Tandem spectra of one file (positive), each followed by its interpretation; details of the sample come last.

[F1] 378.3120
95.062	10
305.294	100	C20H37N2+ loss of C2H3NO2
306.296	23
317.294	5	C21H37N2+ loss of CH3NO2
332.305	51	C21H38N3+ loss of CH2O2
333.308	11
334.321	22	C21H40N3+ loss of CO2
335.322	4
378.312	64	C22H40N3O2+ (precursor)
Likely formula C22H39N3O2 ([M+H]+, ion C22H40N3O2+). (p = 0.97). It comes off at 6.1 min.
Possible structures for C22H39N3O2 [M+H]+ (probability): CCCCCCCCCCCCCCCC1NC(C(=O)O)Cc2[nH]cnc21 (in silico) 0.19; not listed 0.81

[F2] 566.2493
104.054	4	C4H10NS+
132.101	10	C6H14NO2+
143.081	4
153.065	5	C7H9N2O2+
161.092	20	C6H13N2O3+
171.076	53	C7H11N2O3+
172.080	6
173.128	7	C8H17N2O2+
189.087	28	C7H13N2O4+
219.080	100
219.134	31	C9H19N2O4+
220.083	11
221.078	5	C7H13N2O6+
247.074	43
248.076	5
258.144	4	C11H20N3O4+
284.160	8	C13H22N3O4+
302.119	8
302.170	4
312.101	4
320.181	15
330.111	21	C13H20N3O5S+
348.122	19	C13H22N3O6S+
399.132	5	C15H27O10S+ loss of C7H13N5
417.143	16	C16H25N4O7S+ loss of C6H15NO3
418.145	5
530.229	4	C22H36N5O8S+ loss of 2 H2O
548.238	4	C22H38N5O9S+ loss of H2O
Likely formula C22H39N5O10S ([M+H]+, ion C22H40N5O10S+). Likely class: Carboxylic acids and derivatives. (p = 0.99). It comes off at 3.3 min.

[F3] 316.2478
85.029	100	C4H5O2+
85.101	3
86.032	5
95.085	3
135.116	2
141.063	2
144.102	16	C7H14NO2+ loss of C10H20O2
149.060	4
155.141	8
173.152	3
257.175	20	C14H25O4+ loss of C3H9N
258.175	3
282.216	3
314.249	2
316.247	45	C17H34NO4+ (precursor)
Level 3: CAR 10:0 | C17H33NO4 | [M+H]+. Branching and the place of the chain on the backbone are not determined. It comes off at 5.4 min.

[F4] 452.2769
83.084	4
95.082	4
121.102	6
135.122	5
280.262	7
311.258	100	C19H35O3+ loss of C2H8NO4P
312.225	4
312.262	22
349.319	5
366.349	11
LPE 16:1, C21H42NO7P, [M+H]+; lysophosphatidylethanolamine by its class-specific fragments. The chain is known only by its carbons and double bonds. It comes off at 6.4 min.

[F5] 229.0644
82.064	3
86.063	4
108.044	17	C6H6NO+ loss of C3H7NO2S
125.070	17	C6H9N2O+ loss of C3H4O2S
129.994	4
136.110	3
140.048	4
158.027	47	C6H8NO2S+ loss of C3H5NO
172.008	14
184.043	5	C8H10NO2S+ loss of CH3NO
186.058	7	C8H12NO2S+ loss of HNCO
212.038	100	C9H10NO3S+ loss of NH3
213.046	6
214.033	5
227.138	4
229.061	10
Likely formula C9H12N2O3S ([M+H]+, ion C9H13N2O3S+). (p = 0.92). It comes off at 2.0 min.

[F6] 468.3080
86.097	6	C5H12N+
104.107	22	C5H14NO+
105.109	2
124.999	6
184.073	100	C5H15NO4P+
185.075	6
186.080	1
258.110	3
285.243	6	C17H33O3+ loss of C5H14NO4P
286.242	2
450.296	5	C22H45NO6P+ loss of H2O
451.302	1
468.311	18	C22H47NO7P+ (precursor)
lysophosphatidylcholine; LPC 14:0; C22H46NO7P; [M+H]+. Branching and the place of the chain on the backbone are not determined. It comes off at 6.4 min.

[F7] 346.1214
171.102	5	C9H15O3+ loss of C8H5N3S
187.033	9	C10H7N2S+ loss of C7H13NO3
197.111	9
199.122	8
200.044	4
201.052	4
202.055	5
210.116	9
212.130	9
215.027	3
218.097	5
227.066	7
228.071	100	C13H12N2S+•
229.075	29
230.067	5
237.096	5
243.095	64	C14H15N2S+ loss of C3H5NO3
244.100	14
245.112	15	C14H17N2S+ loss of C3H3NO3
271.089	40	C15H15N2OS+ loss of C2H5NO2
272.090	8
289.097	19
290.059	4	C13H12N3O3S+ loss of C4H8
292.076	4
300.116	4
316.077	9
330.088	8
346.121	48	C17H20N3O3S+ (precursor)
Formula C17H19N3O3S ([M+H]+), rings plus double bonds: 10. No structure assigned. It comes off at 5.8 min.

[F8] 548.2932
86.097	4
132.102	6	C6H14NO2+
141.102	2
143.082	3
156.102	5	C8H14NO2+
161.092	17	C6H13N2O3+
171.076	7	C7H11N2O3+
173.128	3
183.113	3
189.087	26	C7H13N2O4+
190.090	3
201.123	100	C9H17N2O3+
202.126	10
219.134	24	C9H19N2O4+
220.137	3
229.117	34	C10H17N2O4+
230.121	5
258.145	5	C11H20N3O4+
284.160	9	C13H22N3O4+
302.171	6	C13H24N3O5+
312.155	11	C14H22N3O5+
313.157	2
320.181	17	C13H26N3O6+
321.185	2
330.166	13	C14H24N3O6+
331.166	3
399.186	8	C17H27N4O7+ loss of C6H15NO3
530.280	3
Likely formula C23H41N5O10 ([M+H]+, ion C23H42N5O10+). (p = 0.99). It comes off at 3.6 min.

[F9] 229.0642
86.061	5
108.043	7
114.054	4	C5H8NO2+ loss of C4H5NOS
125.071	17	C6H9N2O+ loss of C3H4O2S
131.974	4
153.995	13	C6H4NO2S+ loss of C3H9NO
158.027	51	C6H8NO2S+ loss of C3H5NO
172.005	12
186.059	5	C8H12NO2S+ loss of HNCO
212.038	100	C9H10NO3S+ loss of NH3
213.037	5
227.139	5
229.062	11	C9H13N2O3S+ (precursor)
Likely formula C9H12N2O3S ([M+H]+, ion C9H13N2O3S+). (p = 0.91). It comes off at 2.0 min.

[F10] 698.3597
84.081	29	C5H10N+
86.097	29	C5H12N+
110.071	29	C5H8N3+
120.080	43
129.101	100
155.118	12	C8H15N2O+
156.076	62	C6H10N3O2+
186.085	14
201.123	23	C9H17N2O3+
221.102	12
227.102	20	C8H13N5O3+•
249.097	17
255.108	16
258.130	11
284.169	17	C13H20F2N5+
355.210	10	C20H29F2O3+
358.207	11	C21H26F2N3+
364.125	37
368.191	11
374.171	19
435.200	22
463.195	19
470.238	13
519.738	13
582.341	13
588.259	16	C36H32F2N5O+ loss of C3H14N2O2
635.241	25
655.287	16
Level 4: C39H45F2N7O3 | [M+H]+. It comes off at 4.5 min.

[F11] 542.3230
86.097	5	C5H12N+
104.107	22	C5H14NO+
107.084	2
120.964	2
125.000	9	C2H6O4P+
181.026	1
184.017	2
184.073	100	C5H15NO4P+
185.076	7
198.976	3
208.000	3
258.110	3
337.271	2
361.273	5	C23H37O3+ loss of C5H12NO4P
362.275	2
481.234	7
482.235	2
524.310	5
525.315	2
540.308	2
542.323	20	C28H49NO7P+ (precursor)
Level 3: LPC 20:5 | C28H48NO7P | [M+H]+. It comes off at 6.6 min.

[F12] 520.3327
70.066	10
84.045	7
84.081	15
86.096	13
89.061	57	C4H9O2+
110.071	12
120.079	7
129.102	43
130.049	6
133.085	100	C6H13O3+
134.090	10
136.076	23
155.084	6
177.112	40	C8H17O4+
197.130	5
199.107	6
201.121	12
215.139	7
217.083	6
241.131	6
245.079	11
265.166	6
287.085	8
353.142	6
417.160	9
503.308	11	C22H47O12+ loss of NH3
504.308	12
520.326	7
The ion is C22H50NO12+. Likely class: Organooxygen compounds. (p = 0.98). It comes off at 3.7 min.

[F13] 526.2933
79.055	4
91.055	6	C7H7+
93.070	6	C7H9+
95.086	4
105.070	7	C8H9+
107.083	4
119.086	6	C9H11+
120.964	4
121.100	4
129.069	4
131.085	9	C10H11+
133.103	5
143.085	6	C11H11+
145.101	6	C11H13+
147.116	5	C11H15+
161.132	4
184.074	15	C5H15NO4P+
195.001	4
216.063	7	C5H15NO6P+
337.273	11	C21H37O3+ loss of C6H8NO4P
338.277	5
354.278	15
355.283	4
361.271	5
385.273	100	C25H37O3+ loss of C2H8NO4P
386.277	29
481.231	23
482.236	6
The ion is C27H45NO7P+. Likely class: Glycerophospholipids. (p = 0.99). It comes off at 6.7 min.

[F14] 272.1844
95.085	2
107.086	5	C8H11+ loss of C6H15NO4
109.102	21	C8H13+ loss of C6H13NO4
110.106	3
111.080	5	C7H11O+ loss of C7H15NO3
121.101	3
123.080	4
123.117	5	C9H15+ loss of C5H11NO4
125.096	11	C8H13O+ loss of C6H13NO3
133.102	3
135.081	9	C9H11O+ loss of C5H15NO3
137.094	13
138.101	2
139.074	20
149.133	24	C11H17+ loss of C3H9NO4
151.113	4
151.148	33	C11H19+ loss of C3H7NO4
153.092	5	C9H13O2+ loss of C5H13NO2
167.143	20	C11H19O+ loss of C3H7NO3
168.143	2
175.147	4
177.126	4
191.142	12
193.159	7	C13H21O+ loss of CH5NO3
195.137	100	C12H19O2+ loss of C2H7NO2
196.142	8
199.098	3
255.160	10	C14H23O4+ loss of NH3
Likely formula C14H22O4 ([M+NH4]+, ion C14H26NO4+). (p = 0.98). It comes off at 5.5 min.

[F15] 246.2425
88.075	10
102.092	10
106.086	21
121.101	4	C9H13+ loss of C5H19NO2
163.151	4
178.095	4
180.175	6	C12H22N+ loss of C2H10O2
184.220	4
202.213	4
228.232	30	C14H30NO+ loss of H2O
246.243	100	C14H32NO2+ (precursor)
The ion is C14H32NO2+. (p = 1.00). It comes off at 5.1 min.

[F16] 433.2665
86.097	73	C5H12N+
110.072	14	C5H8N3+
116.071	11	C5H10NO2+
120.081	8	C8H10N+
132.103	64	C6H14NO2+
136.076	14	C8H10NO+
142.122	39	C8H16NO+
143.081	13	C6H11N2O2+
152.107	11	C9H14NO+
161.092	77	C6H13N2O3+
162.094	7
165.056	7
169.134	7	C9H17N2O+
171.075	17
173.128	47	C8H17N2O2+
187.144	81	C9H19N2O2+
189.087	56	C7H13N2O4+
197.128	46	C10H17N2O2+
201.125	28
215.139	29	C10H19N2O3+
219.134	100	C9H19N2O4+
220.137	11
238.155	7	C12H20N3O2+ loss of C7H17NO5
258.144	15	C11H20N3O4+ loss of C8H17NO3
284.161	53	C13H22N3O4+ loss of C6H15NO3
285.160	9	C17H21N2O2+ loss of C2H16N2O5
302.172	7	C13H24N3O5+ loss of C6H13NO2
320.184	20
Likely formula C19H36N4O7 ([M+H]+, ion C19H37N4O7+). Likely class: Polypeptides. (p = 0.97). It comes off at 3.2 min.

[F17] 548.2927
70.067	8
86.097	7	C5H12N+
110.072	5
129.102	17	C6H13N2O+
132.102	5	C6H14NO2+
136.074	10
141.101	4
161.093	11
165.055	5	C9H9O3+
169.134	5	C9H17N2O+
171.076	10	C7H11N2O3+
182.081	5	C9H12NO3+
183.148	6
189.088	20
201.123	100	C9H17N2O3+
202.127	7
211.144	6	C11H19N2O2+
219.134	19	C9H19N2O4+
229.118	30	C10H17N2O4+
230.117	6	C14H16NO2+
235.119	5
258.142	4	C6H20N5O6+
284.159	7	C13H22N3O4+
302.169	5	C8H24N5O7+
312.154	15	C14H22N3O5+
320.182	6	C13H26N3O6+
330.165	13	C14H24N3O6+
399.187	7	C17H27N4O7+ loss of C6H15NO3
Likely formula C23H41N5O10 ([M+H]+, ion C23H42N5O10+). (p = 0.96). It comes off at 3.6 min.

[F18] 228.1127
91.055	2
115.054	4	C9H7+ loss of C4H7N3O
116.060	2
117.069	13	C9H9+ loss of C4H5N3O
118.074	1
128.063	1
129.070	4
142.064	2
143.072	100	C10H9N+•
144.076	9
145.067	2
155.051	20
156.054	2
156.075	2
157.088	2
158.096	24	C11H12N+ loss of C2H2N2O
159.100	2
168.069	2
183.091	2
184.087	2
185.105	2
200.120	2
212.082	2
228.112	18	C13H14N3O+ (precursor)
Likely formula C13H13N3O ([M+H]+, ion C13H14N3O+). Likely class: Carboxylic acids and derivatives. (p = 0.99). It comes off at 4.1 min.
Possible structures for C13H13N3O [M+H]+ (probability): CN1C(=CC=Cc2ccccc2)C(=O)N=C1N (in silico) 0.11; not listed 0.89

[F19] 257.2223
81.070	17	C6H9+ loss of C8H20N2O2
83.085	16	C6H11+ loss of C8H18N2O2
93.070	12	C7H9+ loss of C7H20N2O2
95.086	38	C7H11+ loss of C7H18N2O2
97.066	13	C6H9O+ loss of C8H20N2O
97.101	24	C7H13+ loss of C7H16N2O2
100.074	12
107.085	29	C8H11+ loss of C6H18N2O2
109.100	34
111.081	19	C7H11O+ loss of C7H18N2O
114.091	16	C6H12NO+ loss of C8H17NO
121.101	49	C9H13+ loss of C5H16N2O2
124.112	25	C8H14N+ loss of C6H15NO2
128.108	12	C7H14NO+ loss of C7H15NO
135.118	44
138.128	38	C9H16N+ loss of C5H13NO2
142.119	11
145.102	13
152.143	21	C10H18N+ loss of C4H11NO2
170.188	17
177.164	56	C13H21+ loss of CH8N2O2
194.189	100	C13H24N+ loss of CH5NO2
195.174	27	C13H23O+ loss of CH6N2O
212.200	39	C13H26NO+ loss of CH3NO
222.182	15
240.195	96	C14H26NO2+ loss of NH3
241.180	16
241.200	16
Tentative composition C14H29N2O2+. (p = 0.70). It comes off at 4.9 min.
Possible structures (probability): 13-cyanotridecanoic acid, N#CCCCCCCCCCCCCC(=O)O as [M+NH4]+ 0.17; tetradecanediamide, NC(=O)CCCCCCCCCCCCC(N)=O as [M+H]+ 0.15; not listed 0.68

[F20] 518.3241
86.097	3
104.106	19	C5H14NO+
125.000	7	C2H6O4P+
146.982	2
147.116	1
184.073	100	C5H15NO4P+
185.078	4
258.113	2
311.257	2
335.254	3
336.268	2
337.275	24	C21H37O3+ loss of C5H12NO4P
338.274	2
457.233	3
459.192	1
479.220	2
500.309	4
518.326	19	C26H49NO7P+ (precursor)
[M+H]+ of LPC 18:3, C26H48NO7P (rule-based lipid annotation). Double-bond position and branching are not determined. It comes off at 6.5 min.

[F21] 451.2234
70.067	5
86.098	10
104.053	39	C4H10NS+
110.073	12
112.075	16
132.102	34	C6H14NO2+
136.078	6
145.061	7	C5H9N2O3+
155.116	6
160.079	100	C7H14NOS+
161.091	26
171.079	16	C10H9N3+•
173.129	36	C8H17N2O2+
189.085	24
201.125	15	C12H15N3+•
205.100	45	C8H17N2O2S+
207.101	8	C12H15O3+
215.084	28
219.137	53	C14H19O2+
220.143	7
233.098	15
239.143	6
258.141	9
284.100	5
284.163	17	C10H26N3O4S+ loss of C8H9NO3
285.154	5
302.114	9
320.182	7	C13H26N3O6+ loss of C5H9NOS
Likely formula C18H34N4O7S ([M+H]+, ion C18H35N4O7S+). (p = 0.95). It comes off at 2.9 min.
Possible structures for C18H34N4O7S [M+H]+ (probability): CSCCC(N)C(=O)NC(C(=O)NC(CO)C(=O)NC(CC(C)C)C(=O)O)C(C)O (in silico) 0.12; CCC(C)C(NC(=O)C(CO)NC(=O)C(NC(=O)C(N)CCSC)C(C)O)C(=O)O (in silico) 0.06; not listed 0.82

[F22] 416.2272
70.067	3
81.072	3
84.081	4	C5H10N+
86.097	4	C5H12N+
99.043	5
102.091	6	C5H12NO+
110.073	13
115.039	10	C5H7O3+
120.081	5	C8H10N+
123.117	25	C9H15+
129.103	7
136.076	6	C8H10NO+
140.067	4
145.051	13
159.065	28	C7H11O4+
160.062	3
162.079	3
166.052	3
176.091	4	C7H14NO4+
202.108	55	C9H16NO4+
203.111	5
216.123	100	C10H18NO4+
217.127	10
229.124	3
235.117	12	C10H19O6+ loss of C10H15NO2
242.139	7	C12H20NO4+ loss of C8H14O4
363.175	5
416.227	23	C20H34NO8+ (precursor)
Likely formula C20H33NO8 ([M+H]+, ion C20H34NO8+). (p = 0.95). It comes off at 3.4 min.
Possible structures for C20H33NO8 [M+H]+ (probability): COC(=O)CCC(=O)OCCN1C(C)(C)CC(OC(=O)CCC(=O)O)CC1(C)C (in silico) 0.17; not listed 0.83

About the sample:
Source given for the study: food metagenome
Instrument: maXis
Preparation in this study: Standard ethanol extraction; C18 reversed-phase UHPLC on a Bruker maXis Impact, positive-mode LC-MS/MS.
Extract: ethanol
Method: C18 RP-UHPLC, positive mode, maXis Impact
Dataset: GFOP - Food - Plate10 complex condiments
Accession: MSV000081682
